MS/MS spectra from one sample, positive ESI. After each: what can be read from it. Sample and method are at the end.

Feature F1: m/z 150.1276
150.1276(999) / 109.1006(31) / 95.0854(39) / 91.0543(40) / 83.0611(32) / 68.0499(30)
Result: Ion formula C10H16N+; adduct and structure open. RT = 8.5 min.
Peak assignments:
- m/z 68.0499 C4H6N+ loss of C6H10
- m/z 91.0543 C7H7+ loss of C3H9N
- m/z 95.0854 C7H11+ loss of C3H5N
- m/z 109.1006 C8H13+ loss of C2H3N
- m/z 150.1276 C10H16N+ (precursor)

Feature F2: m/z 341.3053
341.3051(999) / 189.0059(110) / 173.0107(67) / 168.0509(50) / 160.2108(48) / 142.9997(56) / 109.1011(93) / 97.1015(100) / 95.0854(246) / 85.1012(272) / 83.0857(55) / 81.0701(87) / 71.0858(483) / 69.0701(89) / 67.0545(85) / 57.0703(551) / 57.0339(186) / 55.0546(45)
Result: Ion formula C21H41O3+; adduct and structure open. Likely class: Glycerolipids. RT = 8.8 min.
Peak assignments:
- m/z 55.0546 C4H7+
- m/z 57.0339 C3H5O+
- m/z 57.0703 C4H9+
- m/z 67.0545 C5H7+
- m/z 69.0701 C5H9+
- m/z 71.0858 C5H11+
- m/z 81.0701 C6H9+
- m/z 83.0857 C6H11+
- m/z 85.1012 C6H13+
- m/z 95.0854 C7H11+
- m/z 97.1015 C7H13+
- m/z 109.1011 C8H13+
- m/z 341.3051 C21H41O3+ (precursor)

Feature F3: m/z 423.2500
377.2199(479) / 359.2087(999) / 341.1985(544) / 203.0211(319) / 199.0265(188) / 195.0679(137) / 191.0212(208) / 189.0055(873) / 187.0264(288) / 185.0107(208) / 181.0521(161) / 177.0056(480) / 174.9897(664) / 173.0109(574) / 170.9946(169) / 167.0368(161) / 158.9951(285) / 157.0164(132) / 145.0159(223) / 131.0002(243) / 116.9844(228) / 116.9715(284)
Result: Not annotated. RT = 8.8 min

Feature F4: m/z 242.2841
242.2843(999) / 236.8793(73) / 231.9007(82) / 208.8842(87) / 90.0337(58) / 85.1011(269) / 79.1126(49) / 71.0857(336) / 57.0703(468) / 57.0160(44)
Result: Ion formula C16H36N+; adduct and structure open. Likely class: Organonitrogen compounds. RT = 8.9 min.
Peak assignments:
- m/z 57.0703 C4H9+
- m/z 71.0857 C5H11+
- m/z 85.1011 C6H13+
- m/z 242.2843 C16H36N+ (precursor)

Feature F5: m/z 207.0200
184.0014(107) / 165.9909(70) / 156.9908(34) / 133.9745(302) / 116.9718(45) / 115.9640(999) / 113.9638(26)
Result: Unknown. RT = 8.9 min

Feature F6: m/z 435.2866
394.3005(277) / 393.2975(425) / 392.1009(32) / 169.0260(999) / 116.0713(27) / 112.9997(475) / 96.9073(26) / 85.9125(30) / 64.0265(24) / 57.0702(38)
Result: Not annotated. RT = 9.0 min

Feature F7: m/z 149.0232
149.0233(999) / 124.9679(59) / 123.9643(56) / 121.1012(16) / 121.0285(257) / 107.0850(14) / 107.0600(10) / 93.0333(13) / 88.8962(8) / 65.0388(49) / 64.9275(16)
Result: Ion formula C8H5O3+; adduct and structure open. RT = 9.1 min.
Peak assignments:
- m/z 65.0388 C5H5+ loss of C3O3
- m/z 93.0333 C6H5O+ loss of C2O2
- m/z 121.0285 C7H5O2+ loss of CO
- m/z 149.0233 C8H5O3+ (precursor)

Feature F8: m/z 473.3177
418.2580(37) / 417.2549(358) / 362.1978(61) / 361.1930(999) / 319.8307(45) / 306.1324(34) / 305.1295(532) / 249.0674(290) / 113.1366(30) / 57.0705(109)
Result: Likely formula C29H45O3P ([M+H]+, ion C29H46O3P+). Likely class: Benzene and substituted derivatives. RT = 9.1 min.
Peak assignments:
- m/z 57.0705 C4H9+
- m/z 249.0674 C13H14O3P+
- m/z 305.1295 C17H22O3P+
- m/z 361.1930 C21H30O3P+
- m/z 417.2549 C25H38O3P+ loss of C4H8
Candidates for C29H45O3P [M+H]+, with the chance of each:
- CC(C)(C)c1ccc(OP(C)(=O)Oc2ccc(C(C)(C)C)cc2C(C)(C)C)c(C(C)(C)C)c1 0.25
- bis(2,4-ditert-butylphenyl) methyl phosphite, COP(Oc1ccc(C(C)(C)C)cc1C(C)(C)C)Oc1ccc(C(C)(C)C)cc1C(C)(C)C 0.14
- Cc1cc(C(C)(C)C)c(OP(O)Oc2ccc(C(C)(C)C)cc2C(C)(C)C)c(C(C)(C)C)c1 0.11
- other 0.50

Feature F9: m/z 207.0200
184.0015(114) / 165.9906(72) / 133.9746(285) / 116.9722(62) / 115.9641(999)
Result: Unknown. RT = 9.4 min

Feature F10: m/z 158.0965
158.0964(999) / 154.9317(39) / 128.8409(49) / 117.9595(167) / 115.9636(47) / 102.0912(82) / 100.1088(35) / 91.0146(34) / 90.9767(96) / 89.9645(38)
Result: No annotation. RT = 11.7 min

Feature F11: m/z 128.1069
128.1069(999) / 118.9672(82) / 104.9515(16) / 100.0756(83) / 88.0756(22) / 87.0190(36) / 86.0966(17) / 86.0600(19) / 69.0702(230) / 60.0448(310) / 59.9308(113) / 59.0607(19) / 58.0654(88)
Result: Ion formula C7H14NO+; adduct and structure open. RT = 11.7 min.
Peak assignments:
- m/z 58.0654 C3H8N+ loss of C4H6O
- m/z 60.0448 C2H6NO+ loss of C5H8
- m/z 69.0702 C5H9+ loss of C2H5NO
- m/z 86.0600 C4H8NO+ loss of C3H6
- m/z 86.0966 C5H12N+ loss of C2H2O
- m/z 88.0756 C4H10NO+ loss of C3H4
- m/z 100.0756 C5H10NO+ loss of C2H4
- m/z 128.1069 C7H14NO+ (precursor)
Candidates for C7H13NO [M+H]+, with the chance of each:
- N-cyclopentylacetamide, CC(=O)NC1CCCC1 0.17
- 2,4,4-trimethyl-5,6-dihydro-1,3-oxazine, CC1=NC(C)(C)CCO1 0.04
- other 0.79

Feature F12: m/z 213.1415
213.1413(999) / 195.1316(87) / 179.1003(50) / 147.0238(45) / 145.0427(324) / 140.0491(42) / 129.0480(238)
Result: No confident match or formula. RT = 11.7 min

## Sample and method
Organism: Mus musculus
Instrument: Q Exactive
Preparation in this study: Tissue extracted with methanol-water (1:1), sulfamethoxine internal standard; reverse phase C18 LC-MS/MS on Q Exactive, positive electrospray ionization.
Material: vagina
Sex: female
Method: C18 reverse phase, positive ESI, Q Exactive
Extract: methanol-water (1:1)
Data set: ABX 3D Mouse Plates 17-21
Keywords: Antibiotics, mouse models
